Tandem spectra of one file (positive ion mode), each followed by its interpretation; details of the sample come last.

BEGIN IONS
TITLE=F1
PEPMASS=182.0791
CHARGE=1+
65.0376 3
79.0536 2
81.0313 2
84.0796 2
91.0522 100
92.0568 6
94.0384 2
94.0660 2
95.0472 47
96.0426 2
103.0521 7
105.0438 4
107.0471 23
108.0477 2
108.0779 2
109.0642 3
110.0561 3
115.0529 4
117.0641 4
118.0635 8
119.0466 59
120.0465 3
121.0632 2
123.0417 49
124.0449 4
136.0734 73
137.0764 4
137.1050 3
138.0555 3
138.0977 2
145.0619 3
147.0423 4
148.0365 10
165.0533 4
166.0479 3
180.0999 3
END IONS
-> C9H11NO3, seen as [M+H]+; assigned to Tyrosine, NC(Cc1ccc(O)cc1)C(=O)O. Class: Carboxylic acids and derivatives. (p = 0.90). Elutes at 0.3 min.
Candidates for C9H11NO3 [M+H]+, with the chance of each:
  Tyrosine, NC(Cc1ccc(O)cc1)C(=O)O: 0.90
  something else: 0.10
Fragment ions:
  m/z 91.0522 C7H7+ benzyl/tropylium
  m/z 95.0472 C6H7O+ from *c1ccc(O)cc1
  m/z 103.0521 C8H7+
  m/z 107.0471 C7H7O+ hydroxybenzyl
  m/z 118.0635 C8H8N+
  m/z 119.0466 C8H7O+
  m/z 123.0417 C7H7O2+
  m/z 136.0734 C8H10NO+ tyrosine immonium
  m/z 147.0423 C9H7O2+
  m/z 148.0365 C8H6NO2+

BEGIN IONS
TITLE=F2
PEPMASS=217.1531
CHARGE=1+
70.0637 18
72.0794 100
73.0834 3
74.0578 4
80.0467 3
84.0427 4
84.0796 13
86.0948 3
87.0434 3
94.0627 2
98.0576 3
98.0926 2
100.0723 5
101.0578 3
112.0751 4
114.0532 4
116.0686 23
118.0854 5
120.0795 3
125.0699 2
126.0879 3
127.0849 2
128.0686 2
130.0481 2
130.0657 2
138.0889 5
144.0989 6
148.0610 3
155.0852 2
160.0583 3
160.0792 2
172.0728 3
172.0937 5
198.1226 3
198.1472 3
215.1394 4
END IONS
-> Likely formula C10H20N2O3 ([M+H]+, ion C10H21N2O3+). Class: Carboxylic acids and derivatives. (p = 0.92). Elutes at 0.4 min.
Candidates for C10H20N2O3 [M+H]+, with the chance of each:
  Valylvaline, CC(C)C(N)C(=O)NC(C(=O)O)C(C)C: 0.16
  something else: 0.84
Fragment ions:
  m/z 70.0637 C4H8N+
  m/z 72.0794 C4H10N+
  m/z 84.0427 C4H6NO+
  m/z 84.0796 C5H10N+
  m/z 116.0686 C5H10NO2+
  m/z 118.0854 C5H12NO2+
  m/z 138.0889 C8H12NO+
  m/z 144.0989 C7H14NO2+
  m/z 172.0937 C8H14NO3+

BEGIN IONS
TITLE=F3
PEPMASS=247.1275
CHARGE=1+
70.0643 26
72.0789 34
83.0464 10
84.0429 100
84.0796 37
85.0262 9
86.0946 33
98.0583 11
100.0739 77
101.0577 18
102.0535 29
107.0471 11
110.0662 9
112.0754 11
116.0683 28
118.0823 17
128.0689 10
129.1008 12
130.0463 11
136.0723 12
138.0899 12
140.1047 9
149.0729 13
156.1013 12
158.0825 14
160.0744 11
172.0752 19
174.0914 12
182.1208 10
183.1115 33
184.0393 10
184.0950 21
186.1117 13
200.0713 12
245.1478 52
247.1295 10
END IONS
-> Likely formula C10H18N2O5 ([M+H]+, ion C10H19N2O5+). Class: Carboxylic acids and derivatives. (p = 0.92). Elutes at 0.4 min.
Fragment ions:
  m/z 70.0643 C4H8N+
  m/z 72.0789 C4H10N+
  m/z 84.0429 C4H6NO+
  m/z 84.0796 C5H10N+
  m/z 85.0262 C4H5O2+
  m/z 86.0946 C5H12N+
  m/z 98.0583 C5H8NO+
  m/z 100.0739 C5H10NO+
  m/z 101.0577 C5H9O2+
  m/z 102.0535 C4H8NO2+
  m/z 107.0471 C7H7O+
  m/z 112.0754 C6H10NO+
  m/z 116.0683 C5H10NO2+
  m/z 128.0689 C6H10NO2+
  m/z 129.1008 C6H13N2O+
  m/z 138.0899 C8H12NO+
  m/z 140.1047 C8H14NO+
  m/z 156.1013 C8H14NO2+
  m/z 183.1115 C9H15N2O2+
  m/z 184.0950 C9H14NO3+
  m/z 186.1117 C9H16NO3+

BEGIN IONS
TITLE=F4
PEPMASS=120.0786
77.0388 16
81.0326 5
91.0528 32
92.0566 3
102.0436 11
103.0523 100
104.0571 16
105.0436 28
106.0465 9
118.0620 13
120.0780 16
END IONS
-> No confident match or formula. Elutes at 0.5 min.

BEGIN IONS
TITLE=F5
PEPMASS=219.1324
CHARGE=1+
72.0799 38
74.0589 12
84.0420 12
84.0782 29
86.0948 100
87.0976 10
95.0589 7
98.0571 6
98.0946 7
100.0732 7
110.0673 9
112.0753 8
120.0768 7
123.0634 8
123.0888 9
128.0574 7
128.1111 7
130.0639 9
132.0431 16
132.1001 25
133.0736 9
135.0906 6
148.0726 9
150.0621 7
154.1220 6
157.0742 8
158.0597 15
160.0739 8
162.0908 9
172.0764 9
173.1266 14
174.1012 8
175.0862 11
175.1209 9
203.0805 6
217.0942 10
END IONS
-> Ion formula C9H19N2O4+; adduct and structure open. Class: Carboxylic acids and derivatives. (p = 0.95). Elutes at 0.5 min.
Fragment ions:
  m/z 72.0799 C4H10N+
  m/z 74.0589 C3H8NO+
  m/z 84.0420 C4H6NO+
  m/z 86.0948 C5H12N+
  m/z 95.0589 C5H7N2+
  m/z 98.0946 C6H12N+
  m/z 100.0732 C5H10NO+
  m/z 112.0753 C6H10NO+
  m/z 123.0634 C4H11O4+
  m/z 123.0888 C7H11N2+
  m/z 130.0639 C9H8N+
  m/z 132.1001 C6H14NO2+
  m/z 133.0736 C8H9N2+
  m/z 135.0906 C8H11N2+
  m/z 148.0726 C9H10NO+
  m/z 173.1266 C8H17N2O2+

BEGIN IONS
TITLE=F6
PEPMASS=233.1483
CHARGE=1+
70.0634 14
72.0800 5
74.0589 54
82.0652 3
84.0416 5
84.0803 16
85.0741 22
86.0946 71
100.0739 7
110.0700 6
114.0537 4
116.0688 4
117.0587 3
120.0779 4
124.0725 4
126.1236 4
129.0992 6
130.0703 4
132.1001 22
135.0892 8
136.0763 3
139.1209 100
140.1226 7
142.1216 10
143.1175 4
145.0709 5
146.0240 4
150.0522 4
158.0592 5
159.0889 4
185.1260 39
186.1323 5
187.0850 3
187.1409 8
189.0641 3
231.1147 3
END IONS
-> Likely formula C10H20N2O4 ([M+H]+, ion C10H21N2O4+). Class: Carboxylic acids and derivatives. (p = 0.96). Elutes at 0.5 min.
Fragment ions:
  m/z 70.0634 C4H8N+
  m/z 72.0800 C4H10N+
  m/z 74.0589 C3H8NO+
  m/z 84.0803 C5H10N+
  m/z 85.0741 C4H9N2+
  m/z 86.0946 C5H12N+
  m/z 100.0739 C5H10NO+
  m/z 114.0537 C5H8NO2+
  m/z 116.0688 C5H10NO2+
  m/z 129.0992 C6H13N2O+
  m/z 132.1001 C6H14NO2+
  m/z 135.0892 C8H11N2+
  m/z 139.1209 C8H15N2+
  m/z 142.1216 C8H16NO+
  m/z 185.1260 C9H17N2O2+
  m/z 187.1409 C9H19N2O2+

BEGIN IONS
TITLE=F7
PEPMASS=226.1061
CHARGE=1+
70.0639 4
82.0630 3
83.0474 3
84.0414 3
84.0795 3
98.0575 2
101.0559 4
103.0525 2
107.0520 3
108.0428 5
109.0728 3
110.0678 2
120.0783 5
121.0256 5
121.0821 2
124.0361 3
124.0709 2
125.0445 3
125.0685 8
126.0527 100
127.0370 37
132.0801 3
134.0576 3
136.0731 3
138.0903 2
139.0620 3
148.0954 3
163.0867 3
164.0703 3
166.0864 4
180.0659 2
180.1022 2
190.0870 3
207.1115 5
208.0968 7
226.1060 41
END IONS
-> Likely formula C11H15NO4 ([M+H]+, ion C11H16NO4+). (p = 0.92). Elutes at 0.6 min.
Candidates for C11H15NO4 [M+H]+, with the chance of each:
  5-(3-hydroxy-2-methyl-4-oxo-1-pyridinyl)pentanoic acid, Cc1c(O)c(=O)ccn1CCCCC(=O)O: 0.22
  something else: 0.78
Fragment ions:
  m/z 108.0428 C6H6NO+
  m/z 121.0256 C7H5O2+
  m/z 126.0527 C6H8NO2+
  m/z 127.0370 C6H7O3+
  m/z 226.1060 C11H16NO4+ (precursor)

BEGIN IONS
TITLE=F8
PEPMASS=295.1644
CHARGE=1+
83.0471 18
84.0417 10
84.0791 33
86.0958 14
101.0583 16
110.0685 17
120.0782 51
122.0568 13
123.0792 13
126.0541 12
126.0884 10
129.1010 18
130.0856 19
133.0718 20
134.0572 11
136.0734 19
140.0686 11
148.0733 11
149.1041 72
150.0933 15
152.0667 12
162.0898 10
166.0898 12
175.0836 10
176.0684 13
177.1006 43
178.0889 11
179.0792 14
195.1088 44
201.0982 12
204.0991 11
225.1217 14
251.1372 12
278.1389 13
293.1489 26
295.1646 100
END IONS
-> Ion formula probably C15H23N2O4+. (p = 0.54). Elutes at 0.6 min.
Fragment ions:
  m/z 83.0471 C5H7O+
  m/z 84.0791 C5H10N+
  m/z 86.0958 C5H12N+
  m/z 101.0583 C5H9O2+
  m/z 123.0792 C8H11O+
  m/z 126.0541 C6H8NO2+
  m/z 126.0884 C7H12NO+
  m/z 129.1010 C6H13N2O+
  m/z 130.0856 C6H12NO2+
  m/z 134.0572 C8H8NO+
  m/z 136.0734 C8H10NO+
  m/z 140.0686 C7H10NO2+
  m/z 148.0733 C9H10NO+
  m/z 149.1041 C9H13N2+
  m/z 162.0898 C10H12NO+
  m/z 175.0836 C10H11N2O+
  m/z 176.0684 C10H10NO2+
  m/z 177.1006 C10H13N2O+
  m/z 179.0792 C9H11N2O2+
  m/z 195.1088 C10H15N2O2+
  m/z 204.0991 C12H14NO2+
  m/z 225.1217 C11H17N2O3+
  m/z 251.1372 C13H19N2O3+
  m/z 295.1646 C15H23N2O4+ (precursor)

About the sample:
Source: Homo sapiens
Instrument: maXis
Preparation in this study: Fecal reference materials analysed by LC-QTOF (maXis) in positive polarity; blanks and pooled QC mix injected between sample batches.
Study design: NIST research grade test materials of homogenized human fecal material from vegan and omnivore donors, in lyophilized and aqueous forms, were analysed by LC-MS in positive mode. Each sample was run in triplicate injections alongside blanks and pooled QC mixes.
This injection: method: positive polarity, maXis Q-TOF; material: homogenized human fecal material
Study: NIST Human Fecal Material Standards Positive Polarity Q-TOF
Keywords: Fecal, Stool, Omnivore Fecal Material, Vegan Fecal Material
